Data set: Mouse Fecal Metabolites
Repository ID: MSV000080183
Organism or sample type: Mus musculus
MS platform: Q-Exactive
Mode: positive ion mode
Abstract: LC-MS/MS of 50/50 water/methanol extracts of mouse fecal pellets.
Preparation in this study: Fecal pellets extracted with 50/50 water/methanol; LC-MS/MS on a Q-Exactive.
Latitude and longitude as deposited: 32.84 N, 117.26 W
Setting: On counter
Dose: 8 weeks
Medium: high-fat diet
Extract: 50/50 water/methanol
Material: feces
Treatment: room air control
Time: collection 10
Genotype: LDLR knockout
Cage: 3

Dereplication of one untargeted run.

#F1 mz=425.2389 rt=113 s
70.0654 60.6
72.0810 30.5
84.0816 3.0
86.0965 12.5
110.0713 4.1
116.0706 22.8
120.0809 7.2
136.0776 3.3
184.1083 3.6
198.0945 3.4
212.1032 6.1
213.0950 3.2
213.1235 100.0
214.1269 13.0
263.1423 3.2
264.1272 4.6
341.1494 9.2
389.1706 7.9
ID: The ion is C20H33N4O6+. Class: Polypeptides.
Annotated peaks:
213.1235 C10H17N2O3+
212.1032 C9H14N3O3+
120.0809 C8H10N+
116.0706 C5H10NO2+
110.0713 C5H8N3+
86.0965 C5H12N+
72.0810 C4H10N+
70.0654 C4H8N+

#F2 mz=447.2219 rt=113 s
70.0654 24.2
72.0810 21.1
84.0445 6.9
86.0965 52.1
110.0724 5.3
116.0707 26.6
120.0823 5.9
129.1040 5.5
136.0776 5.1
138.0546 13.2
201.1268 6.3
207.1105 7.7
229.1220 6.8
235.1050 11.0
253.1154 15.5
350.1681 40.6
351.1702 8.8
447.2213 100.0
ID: Likely formula C20H32N4O6 ([M+Na]+, ion C20H32N4NaO6+).
Annotated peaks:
447.2213 C20H32N4NaO6+ precursor
350.1681 C15H25N3NaO5+
229.1220 C15H17O2+
207.1105 C9H16N2NaO2+
201.1268 C14H17O+
138.0546 C7H8NO2+
116.0707 C5H10NO2+
86.0965 C5H12N+
84.0445 C4H6NO+
72.0810 C4H10N+
70.0654 C4H8N+
Ranked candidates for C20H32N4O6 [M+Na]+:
CC(=O)NC(C)C(=O)NC(C(=O)N1CCCC1C(=O)N1CCCC1C(=O)O)C(C)C (in silico) 11%
none of these 89%

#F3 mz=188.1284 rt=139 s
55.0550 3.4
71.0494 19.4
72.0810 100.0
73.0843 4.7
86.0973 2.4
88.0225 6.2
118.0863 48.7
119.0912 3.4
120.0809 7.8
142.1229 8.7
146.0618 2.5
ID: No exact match. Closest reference: 3-hydroxypropionyl valine, CC(C)C(NC(=O)CCO)C(=O)O ([M+H]+ 190.1074), shifted by -1.9793 (+CH2 -O). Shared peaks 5, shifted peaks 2. Ion C9H18NO3+, neutral C9H17NO3. Treat the relationship as a lead only.
Annotated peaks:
142.1229 C8H16NO+
118.0863 C5H12NO2+
72.0810 C4H10N+
71.0494 C4H7O+
55.0550 C4H7+
